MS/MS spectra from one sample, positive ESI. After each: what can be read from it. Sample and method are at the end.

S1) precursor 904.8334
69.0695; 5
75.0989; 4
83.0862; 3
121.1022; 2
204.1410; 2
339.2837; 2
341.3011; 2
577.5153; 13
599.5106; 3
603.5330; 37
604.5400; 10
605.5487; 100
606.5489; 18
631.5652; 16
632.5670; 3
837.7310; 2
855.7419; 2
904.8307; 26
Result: Lipid: TG 54:2 (C57H106O6, [M+NH4]+).
Assigned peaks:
m/z 904.8307 C57H110NO6+ precursor
m/z 631.5652 C41H75O4+
m/z 606.5489 C38H72NO4+
m/z 605.5487 C39H73O4+
m/z 603.5330 C39H71O4+
m/z 577.5153 C37H69O4+
m/z 69.0695 C5H9+

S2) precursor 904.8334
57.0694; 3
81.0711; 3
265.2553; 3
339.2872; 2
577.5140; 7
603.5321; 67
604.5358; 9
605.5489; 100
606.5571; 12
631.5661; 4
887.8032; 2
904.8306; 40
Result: [M+NH4]+ of TG 54:2, C57H106O6 (rule-based lipid annotation).
Assigned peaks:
m/z 904.8306 C57H110NO6+ precursor
m/z 605.5489 C39H73O4+
m/z 603.5321 C39H71O4+
m/z 577.5140 C37H69O4+

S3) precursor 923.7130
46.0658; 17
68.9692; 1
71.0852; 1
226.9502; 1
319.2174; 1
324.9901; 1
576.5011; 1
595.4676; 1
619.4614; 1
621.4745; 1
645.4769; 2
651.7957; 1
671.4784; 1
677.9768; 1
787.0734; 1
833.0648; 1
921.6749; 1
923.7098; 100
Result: Unassigned.

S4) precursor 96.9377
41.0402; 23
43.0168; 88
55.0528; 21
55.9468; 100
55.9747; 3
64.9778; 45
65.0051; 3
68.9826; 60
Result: Unknown.

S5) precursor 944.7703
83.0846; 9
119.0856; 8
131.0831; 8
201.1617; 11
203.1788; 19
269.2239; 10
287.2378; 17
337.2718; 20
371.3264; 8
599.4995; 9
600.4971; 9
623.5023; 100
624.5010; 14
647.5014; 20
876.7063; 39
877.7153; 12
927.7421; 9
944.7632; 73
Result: The ion is C61H102NO6+. Class: Glycerolipids.
Assigned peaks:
m/z 944.7632 C61H102NO6+ precursor
m/z 927.7421 C61H99O6+
m/z 877.7153 C56H95NO6+•
m/z 876.7063 C56H94NO6+
m/z 647.5014 C43H67O4+
m/z 624.5010 C40H66NO4+
m/z 623.5023 C41H67O4+
m/z 600.4971 C38H66NO4+
m/z 599.4995 C39H67O4+
m/z 337.2718 C21H37O3+
m/z 287.2378 C20H31O+
m/z 269.2239 C20H29+
m/z 203.1788 C15H23+
m/z 119.0856 C9H11+
m/z 83.0846 C6H11+

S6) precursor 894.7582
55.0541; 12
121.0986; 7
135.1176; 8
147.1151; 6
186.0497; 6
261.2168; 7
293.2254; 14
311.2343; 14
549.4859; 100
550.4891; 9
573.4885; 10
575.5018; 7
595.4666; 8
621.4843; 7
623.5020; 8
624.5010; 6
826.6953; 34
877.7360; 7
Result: The ion is C57H100NO6+. Class: Glycerolipids.
Assigned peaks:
m/z 826.6953 C52H92NO6+
m/z 624.5010 C40H66NO4+
m/z 623.5020 C41H67O4+
m/z 621.4843 C41H65O4+
m/z 595.4666 C39H63O4+
m/z 575.5018 C37H67O4+
m/z 573.4885 C37H65O4+
m/z 549.4859 C35H65O4+
m/z 311.2343 C22H31O+
m/z 293.2254 C22H29+
m/z 135.1176 C10H15+
m/z 55.0541 C4H7+

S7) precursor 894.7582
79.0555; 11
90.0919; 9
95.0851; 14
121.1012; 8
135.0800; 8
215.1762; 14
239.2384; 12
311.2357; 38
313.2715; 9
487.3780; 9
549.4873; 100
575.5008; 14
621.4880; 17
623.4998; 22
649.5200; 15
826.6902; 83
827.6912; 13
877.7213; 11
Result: The ion is C57H100NO6+. Class: Glycerolipids.
Assigned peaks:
m/z 877.7213 C57H97O6+
m/z 826.6902 C52H92NO6+
m/z 649.5200 C43H69O4+
m/z 623.4998 C41H67O4+
m/z 621.4880 C41H65O4+
m/z 575.5008 C37H67O4+
m/z 549.4873 C35H65O4+
m/z 487.3780 C31H51O4+
m/z 313.2715 C19H37O3+
m/z 311.2357 C22H31O+
m/z 135.0800 C9H11O+
m/z 121.1012 C9H13+
m/z 95.0851 C7H11+

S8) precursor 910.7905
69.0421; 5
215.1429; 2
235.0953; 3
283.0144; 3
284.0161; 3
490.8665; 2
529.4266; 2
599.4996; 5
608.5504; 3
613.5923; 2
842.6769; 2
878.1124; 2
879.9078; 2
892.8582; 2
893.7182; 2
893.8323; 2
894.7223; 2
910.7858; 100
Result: Unknown.

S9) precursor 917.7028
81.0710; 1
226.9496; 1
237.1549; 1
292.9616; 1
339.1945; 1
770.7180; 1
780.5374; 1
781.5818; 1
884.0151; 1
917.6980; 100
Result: No confident match or formula.

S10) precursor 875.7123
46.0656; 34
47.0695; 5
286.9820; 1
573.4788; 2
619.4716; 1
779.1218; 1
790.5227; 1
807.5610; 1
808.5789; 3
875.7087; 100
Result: No confident match or formula.

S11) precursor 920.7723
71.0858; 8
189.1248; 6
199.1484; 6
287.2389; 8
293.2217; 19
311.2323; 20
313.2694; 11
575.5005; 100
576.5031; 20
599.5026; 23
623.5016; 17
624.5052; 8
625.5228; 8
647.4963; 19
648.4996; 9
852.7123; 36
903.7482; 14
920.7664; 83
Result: The ion is C59H102NO6+. Class: Glycerolipids.
Assigned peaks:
m/z 920.7664 C59H102NO6+ precursor
m/z 903.7482 C59H99O6+
m/z 852.7123 C54H94NO6+
m/z 623.5016 C41H67O4+
m/z 599.5026 C39H67O4+
m/z 575.5005 C37H67O4+
m/z 199.1484 C15H19+
m/z 71.0858 C5H11+

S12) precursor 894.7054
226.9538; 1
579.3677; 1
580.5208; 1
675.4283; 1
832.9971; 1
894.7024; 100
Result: Not annotated.

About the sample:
Sample origin: Homo sapiens
Mass spectrometer: 6545 Q-TOF LC/MS
Study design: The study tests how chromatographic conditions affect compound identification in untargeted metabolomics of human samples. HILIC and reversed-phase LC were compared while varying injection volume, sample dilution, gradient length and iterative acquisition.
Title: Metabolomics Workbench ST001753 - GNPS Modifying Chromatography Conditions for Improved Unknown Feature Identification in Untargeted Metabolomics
Tags: GNPS
